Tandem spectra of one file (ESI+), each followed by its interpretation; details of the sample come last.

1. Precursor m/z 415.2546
strong (>30%): 171.149 [C9H19N2O+] 116.070 [C5H10NO2+] 199.143 [C10H19N2O2+] 217.118 [C9H17N2O4+]
medium (5-30%): 72.081 [C4H10N+] 199.107 [C9H15N2O3+] 227.104 [C13H13N3O+•] 70.065 [C4H8N+] 173.092 [C7H13N2O3+] 155.080 [C7H11N2O2+] 201.124 [C9H17N2O3+] 200.148 120.080 [C8H10N+] 172.153
-> C19H35N4O6+; most likely C19H34N4O6 as [M+H]+. No structure assigned. Class: Carboxylic acids and derivatives. (p = 0.91). Eluted at 3.1 min.
Structure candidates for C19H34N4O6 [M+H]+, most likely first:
CC(C)C(N)C(=O)NC(C(=O)NC(C(=O)N1CCCC1C(=O)O)C(C)O)C(C)C (in silico): 0.14
other: 0.86

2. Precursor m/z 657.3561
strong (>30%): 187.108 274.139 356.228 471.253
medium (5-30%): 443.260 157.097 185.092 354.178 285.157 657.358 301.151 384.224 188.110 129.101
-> Unassigned. Eluted at 3.4 min.

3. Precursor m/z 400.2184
strong (>30%): 230.113 [C9H16N3O4+] 155.081 [C7H11N2O2+] 127.086 [C6H11N2O+] 287.134 [C11H19N4O5+] 70.065 [C4H8N+]
medium (5-30%): 129.101 [C6H13N2O+] 116.070 [C5H10NO2+] 157.097 [C7H13N2O2+] 84.080 [C5H10N+] 86.095 231.114 269.123 [C11H17N4O4+] 212.100 143.118 [C7H15N2O+]
-> C17H30N5O6+; most likely C17H29N5O6 as [M+H]+. No structure assigned. Class: Polypeptides. (p = 0.93). Eluted at 3.0 min.

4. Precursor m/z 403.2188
strong (>30%): 201.123 [C9H17N2O3+]
medium (5-30%): 86.096 [C5H12N+] 129.102 [C6H13N2O+] 175.106 [C7H15N2O3+] 202.126 118.086 [C5H12NO2+] 155.118 [C8H15N2O+] 229.118 [C10H17N2O4+] 183.113 [C9H15N2O2+]
-> C17H31N4O7+; most likely C17H30N4O7 as [M+H]+. No structure assigned. Class: Polypeptides. (p = 0.98). Eluted at 3.4 min.
Structure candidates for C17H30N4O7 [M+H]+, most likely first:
CC(C)CC(NC(=O)C(N)CC(=O)O)C(=O)NCC(=O)NC(C(=O)O)C(C)C (in silico): 0.05
CCC(C)C(NC(=O)C(N)CC(=O)O)C(=O)NCC(=O)NC(C(=O)O)C(C)C (in silico): 0.05
other: 0.90

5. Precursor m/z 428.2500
strong (>30%): 173.091 [C7H13N2O3+]
medium (5-30%): 129.102 [C6H13N2O+] 116.070 [C5H10NO2+] 157.097 [C7H13N2O2+] 174.095 155.081 [C7H11N2O2+] 72.081 [C4H10N+] 272.160 [C12H22N3O4+]
weak (<5%): 70.066 [C4H8N+] 211.144 [C11H19N2O2+]
-> C19H34N5O6+; most likely C19H33N5O6 as [M+H]+. No structure assigned. Class: Polypeptides. (p = 0.95). Eluted at 3.2 min.

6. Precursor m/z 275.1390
strong (>30%): 82.065 [C5H8N+] 120.080 [C8H10N+]
medium (5-30%): 158.097 [C11H12N+] 204.100 [C12H14NO2+] 83.067 229.133 [C14H17N2O+] 128.074 91.053 [C7H7+] 112.088 116.069
weak (<5%): 80.049 [C5H6N+] 146.097 [C10H12N+] 70.066 [C4H8N+] 84.079
-> C15H19N2O3+; most likely C15H18N2O3 as [M+H]+. No structure assigned. Class: Carboxylic acids and derivatives. (p = 0.96). Eluted at 3.1 min.

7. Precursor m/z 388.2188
strong (>30%): 129.102 [C6H13N2O+] 157.097 [C7H13N2O2+]
medium (5-30%): 214.119 [C9H16N3O3+] 72.081 [C4H10N+] 130.106 285.192 [C13H25N4O3+]
weak (<5%): 267.183
-> C16H30N5O6+; most likely C16H29N5O6 as [M+H]+. No structure assigned. Class: Polypeptides. (p = 0.92). Eluted at 2.9 min.

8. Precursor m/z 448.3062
strong (>30%): 309.258 [C23H33+] 355.262 [C24H35O2+] 145.101 [C11H13+] 310.263
medium (5-30%): 337.251 [C24H33O+] 149.132 [C11H17+] 356.267 213.164 [C16H21+] 119.085 [C9H11+] 215.178 [C16H23+] 201.165 147.118 338.256 199.148 [C15H19+]
-> The ion is C26H42NO5+. Class: Steroids and steroid derivatives. (p = 1.00). Eluted at 5.4 min.

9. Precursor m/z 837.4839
strong (>30%): 837.483 [C38H65N10O11+ (precursor)] 509.309 410.241 329.182 481.314 382.245 254.150
medium (5-30%): 311.173 510.309 173.090 665.397 411.241 189.087 [C7H13N2O4+] 155.081 [C7H11N2O2+]
-> C38H65N10O11+; most likely C38H64N10O11 as [M+H]+. No structure assigned. Class: Polypeptides. (p = 0.92). Eluted at 3.8 min.
Structure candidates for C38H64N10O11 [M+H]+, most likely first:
CC(C)C(N)C(=O)N1CCCC1C(=O)NCC(=O)NC(C(=O)NCC(=O)NC(C(=O)N1CCCC1C(=O)NCC(=O)NC(C(=O)NCC(=O)O)C(C)C)C(C)C)C(C)C: 0.46
other: 0.54

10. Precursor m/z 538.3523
strong (>30%): 309.256 [C23H33+] 166.085 [C9H12NO2+] 355.264 [C24H35O2+] 120.080 [C8H10N+] 145.101 [C11H13+] 431.248
medium (5-30%): 310.261 449.257 [C28H35NO4+•] 199.149 337.253 [C24H33O+] 432.247 201.163 [C15H21+] 149.131 [C11H17+] 538.351 [C33H48NO5+ (precursor)]
-> C33H48NO5+; most likely C33H47NO5 as [M+H]+. No structure assigned. Class: Steroids and steroid derivatives. (p = 0.90). Eluted at 6.3 min.
Structure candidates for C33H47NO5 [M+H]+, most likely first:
CC(CCC(=O)NC(Cc1ccccc1)C(=O)O)C1CCC2C3CCC4CC(O)CCC4(C)C3CC(=O)C12C (in silico): 0.18
other: 0.82

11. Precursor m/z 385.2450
strong (>30%): 116.070 [C5H10NO2+] 129.102 [C6H13N2O+] 143.117 [C7H15N2O+] 86.097 [C5H12N+]
medium (5-30%): 72.081 [C4H10N+] 229.156 171.115 157.097 [C7H13N2O2+] 120.083 70.063 173.089 136.074
weak (<5%): 185.162 156.082
-> C18H33N4O5+; most likely C18H32N4O5 as [M+H]+. No structure assigned. (p = 0.96). Eluted at 3.6 min.

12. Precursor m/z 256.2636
strong (>30%): 256.263 [C16H34NO+ (precursor)]
medium (5-30%): 88.075 [C4H10NO+] 102.091 [C5H12NO+] 116.969 130.121 [C7H16NO+] 74.060 [C3H8NO+] 156.890
-> C16H34NO+; most likely C16H33NO as [M+H]+. No structure assigned. (p = 0.92). Eluted at 8.1 min.

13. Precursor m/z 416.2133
strong (>30%): 116.070 [C5H10NO2+] 203.102 [C8H15N2O4+] 187.108 [C8H15N2O3+] 72.080 [C4H10N+] 214.120 186.123 [C8H16N3O2+] 301.149 [C12H21N4O5+]
medium (5-30%): 129.103 [C6H13N2O+] 244.129 [C10H18N3O4+] 157.097 [C7H13N2O2+] 185.094 [C11H11N3+•] 283.137 86.060 [C4H8NO+] 70.066 [C4H8N+]
-> C17H30N5O7+; most likely C17H29N5O7 as [M+H]+. No structure assigned. Class: Polypeptides. (p = 0.95). Eluted at 2.9 min.
Structure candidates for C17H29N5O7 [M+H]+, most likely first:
CC(C)C(NC(=O)CNC(=O)CN)C(=O)NC(CO)C(=O)N1CCCC1C(=O)O (in silico): 0.21
other: 0.79

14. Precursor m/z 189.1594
strong (>30%): 84.080 [C5H10N+]
medium (5-30%): 84.959 144.138 [C8H18NO+] 130.086 [C6H12NO2+] 85.083
-> The ion is C9H21N2O2+. Class: Carboxylic acids and derivatives. (p = 1.00). Eluted at 0.2 min.

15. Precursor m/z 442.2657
strong (>30%): 173.092 [C7H13N2O3+] 214.118 [C9H16N3O3+] 157.097 [C7H13N2O2+] 143.117 [C7H15N2O+]
medium (5-30%): 86.096 [C5H12N+] 299.206 [C14H27N4O3+] 171.113 [C8H15N2O2+] 129.101 [C6H13N2O+] 70.065 [C4H8N+] 200.139 [C9H18N3O2+] 116.070 [C5H10NO2+] 120.080 [C8H10N+] 144.121 155.084
-> C20H36N5O6+; most likely C20H35N5O6 as [M+H]+. No structure assigned. Class: Polypeptides. (p = 0.95). Eluted at 3.4 min.

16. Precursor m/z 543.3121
strong (>30%): 187.107 [C8H15N2O3+] 129.101 [C6H13N2O+] 157.097 [C7H13N2O2+] 230.113 [C9H16N3O4+]
medium (5-30%): 155.080 [C7H11N2O2+] 256.165 [C12H22N3O3+] 214.118 [C9H16N3O3+] 201.122 [C9H17N2O3+] 357.212 [C16H29N4O5+] 72.080 [C4H10N+] 70.065 [C4H8N+] 311.173 [C16H25NO5+•] 211.143 [C11H19N2O2+] 288.157
-> C24H43N6O8+; most likely C24H42N6O8 as [M+H]+. No structure assigned. Class: Polypeptides. (p = 0.91). Eluted at 3.2 min.

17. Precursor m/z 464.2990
strong (>30%): 335.237 [C24H31O+] 317.227 [C24H29+] 353.248 [C24H33O2+] 336.238 227.142 [C16H19O+]
medium (5-30%): 235.147 [C18H19+] 253.158 [C18H21O+] 410.268 [C26H36NO3+] 209.133 [C16H17+] 199.148 [C15H19+] 157.103 428.276 [C26H38NO4+] 159.116 [C12H15+] 225.165
-> C26H42NO6+; most likely C26H41NO6 as [M+H]+. No structure assigned. Class: Steroids and steroid derivatives. (p = 0.93). Eluted at 4.8 min.
Structure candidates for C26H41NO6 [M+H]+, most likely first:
7-oxo-glycodeoxycholate, CC(CCC(=O)NCC(=O)O)C1CCC2C3C(=O)CC4CC(O)CCC4(C)C3CC(O)C12C: 0.49
other: 0.51

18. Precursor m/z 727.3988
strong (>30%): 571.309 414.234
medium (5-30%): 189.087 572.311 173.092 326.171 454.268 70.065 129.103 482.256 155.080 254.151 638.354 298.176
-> Unknown. Eluted at 3.7 min.

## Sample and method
Sample origin: Acinonyx jubatus
Mass spectrometer: maXis
Study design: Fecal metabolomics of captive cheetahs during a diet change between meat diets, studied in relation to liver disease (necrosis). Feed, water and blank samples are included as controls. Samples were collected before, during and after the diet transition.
Health: healthy
Treatment: diet change to new meat diet
Method: C18 positive ESI maXis
Time: DAY 2
Material: feces
Study: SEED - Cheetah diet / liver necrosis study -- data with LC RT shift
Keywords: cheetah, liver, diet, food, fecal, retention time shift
